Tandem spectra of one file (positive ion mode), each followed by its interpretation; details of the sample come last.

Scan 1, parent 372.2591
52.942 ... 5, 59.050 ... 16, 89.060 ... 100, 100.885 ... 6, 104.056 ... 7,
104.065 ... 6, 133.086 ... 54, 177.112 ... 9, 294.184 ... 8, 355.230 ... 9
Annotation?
C16H38NO8+; most likely C16H34O8 as [M+NH4]+. No structure assigned. Confidence 0.96. It comes off at 3.8 min.
Assigned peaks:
  m/z 59.050 C3H7O+
  m/z 89.060 C4H9O2+
  m/z 133.086 C6H13O3+
  m/z 177.112 C8H17O4+
Possible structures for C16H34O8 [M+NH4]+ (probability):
  COCCOCCOCCOCCOCCOCCOCCOC 8%
  CC(O)COC(C)COCCOCCOCCOCCOCCO (in silico) 6%
  OCCCOCCOCCOCCOCCOCCOCCCO 4%
  none of these 82%

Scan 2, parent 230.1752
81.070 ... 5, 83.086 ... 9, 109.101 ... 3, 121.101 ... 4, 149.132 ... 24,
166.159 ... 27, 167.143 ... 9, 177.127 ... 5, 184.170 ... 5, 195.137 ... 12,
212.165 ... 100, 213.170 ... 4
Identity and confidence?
C12H24NO3+; most likely C12H23NO3 as [M+H]+. No structure assigned. Confidence 0.96. It comes off at 5.0 min.
Assigned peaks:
  m/z 81.070 C6H9+
  m/z 83.086 C6H11+
  m/z 149.132 C11H17+
  m/z 166.159 C11H20N+
  m/z 167.143 C11H19O+
  m/z 177.127 C12H17O+
  m/z 184.170 C11H22NO+
  m/z 195.137 C12H19O2+
  m/z 212.165 C12H22NO2+
Possible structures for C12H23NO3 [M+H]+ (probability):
  12-amino-12-oxododecanoic acid, NC(=O)CCCCCCCCCCC(=O)O (in silico) 21%
  none of these 79%

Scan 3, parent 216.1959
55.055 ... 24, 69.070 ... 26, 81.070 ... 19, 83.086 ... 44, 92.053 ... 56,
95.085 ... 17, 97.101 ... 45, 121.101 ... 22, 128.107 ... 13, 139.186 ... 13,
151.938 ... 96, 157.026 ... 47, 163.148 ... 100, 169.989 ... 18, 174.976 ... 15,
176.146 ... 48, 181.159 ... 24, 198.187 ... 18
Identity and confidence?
Composition C12H26NO2+; not identified further. Confidence 1.00. It comes off at 5.0 min.
Assigned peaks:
  m/z 55.055 C4H7+
  m/z 69.070 C5H9+
  m/z 81.070 C6H9+
  m/z 83.086 C6H11+
  m/z 95.085 C7H11+
  m/z 97.101 C7H13+
  m/z 121.101 C9H13+
  m/z 128.107 C7H14NO+
  m/z 163.148 C12H19+
  m/z 181.159 C12H21O+

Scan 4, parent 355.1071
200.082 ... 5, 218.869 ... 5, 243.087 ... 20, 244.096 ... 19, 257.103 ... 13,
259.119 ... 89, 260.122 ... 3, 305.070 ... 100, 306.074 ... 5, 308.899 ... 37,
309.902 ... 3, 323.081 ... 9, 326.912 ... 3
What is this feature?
C14H19N4O5S+; most likely C14H18N4O5S as [M+H]+. No structure assigned. Confidence 0.95. It comes off at 5.1 min.
Assigned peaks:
  m/z 200.082 C11H10N3O+
  m/z 243.087 C12H11N4O2+
  m/z 244.096 C12H12N4O2+•
  m/z 257.103 C13H13N4O2+
  m/z 259.119 C13H15N4O2+
  m/z 305.070 C13H13N4O3S+
  m/z 323.081 C13H15N4O4S+

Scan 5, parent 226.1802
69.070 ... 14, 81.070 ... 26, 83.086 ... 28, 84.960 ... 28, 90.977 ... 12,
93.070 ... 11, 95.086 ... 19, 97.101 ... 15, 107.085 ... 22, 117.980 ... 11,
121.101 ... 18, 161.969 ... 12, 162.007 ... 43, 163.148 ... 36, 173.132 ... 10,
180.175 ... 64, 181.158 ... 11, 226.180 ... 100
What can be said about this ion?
Composition C13H24NO2+; not identified further. Confidence 1.00. It comes off at 5.3 min.
Assigned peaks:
  m/z 69.070 C5H9+
  m/z 81.070 C6H9+
  m/z 83.086 C6H11+
  m/z 93.070 C7H9+
  m/z 95.086 C7H11+
  m/z 97.101 C7H13+
  m/z 107.085 C8H11+
  m/z 121.101 C9H13+
  m/z 163.148 C12H19+
  m/z 173.132 C13H17+
  m/z 180.175 C12H22N+
  m/z 181.158 C12H21O+
  m/z 226.180 precursor

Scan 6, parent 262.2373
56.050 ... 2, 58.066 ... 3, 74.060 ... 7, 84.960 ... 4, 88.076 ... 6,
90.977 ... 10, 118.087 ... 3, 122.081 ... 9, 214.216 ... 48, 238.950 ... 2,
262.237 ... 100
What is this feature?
Composition C14H32NO3+; not identified further. Class: Organonitrogen compounds. Confidence 0.94. It comes off at 5.5 min.
Assigned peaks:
  m/z 58.066 C3H8N+
  m/z 74.060 C3H8NO+
  m/z 88.076 C4H10NO+
  m/z 118.087 C5H12NO2+
  m/z 122.081 C4H12NO3+
  m/z 214.216 C13H28NO+
  m/z 262.237 precursor
Possible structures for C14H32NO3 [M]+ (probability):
  CCCCCCCCCC[N+](O)(CCO)CCO (in silico) 15%
  none of these 85%

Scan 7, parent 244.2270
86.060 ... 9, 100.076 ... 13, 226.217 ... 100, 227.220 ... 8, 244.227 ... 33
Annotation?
C14H30NO2+; most likely C14H29NO2 as [M+H]+. No structure assigned. Confidence 0.95. It comes off at 5.5 min.
Assigned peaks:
  m/z 86.060 C4H8NO+
  m/z 100.076 C5H10NO+
  m/z 226.217 C14H28NO+
  m/z 244.227 precursor

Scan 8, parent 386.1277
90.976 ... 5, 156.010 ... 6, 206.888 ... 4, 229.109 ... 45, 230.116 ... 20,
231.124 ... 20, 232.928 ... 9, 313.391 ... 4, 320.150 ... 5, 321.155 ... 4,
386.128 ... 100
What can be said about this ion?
C18H20N5O3S+; most likely C18H19N5O3S as [M+H]+. No structure assigned. Confidence 0.97. It comes off at 6.2 min.
Assigned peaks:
  m/z 156.010 C4H4N4OS+•
  m/z 229.109 C12H13N4O+
  m/z 231.124 C12H15N4O+
  m/z 320.150 C18H18N5O+
  m/z 386.128 precursor
Possible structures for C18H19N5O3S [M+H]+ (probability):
  Nc1ccc(S(=O)(=O)Nc2nc3ccccc3nc2N2CCOCC2)cc1 11%
  none of these 89%

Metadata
MS platform: Q Exactive
Sample: run type: blank; method: Kinetex 1.7 um C18
Project: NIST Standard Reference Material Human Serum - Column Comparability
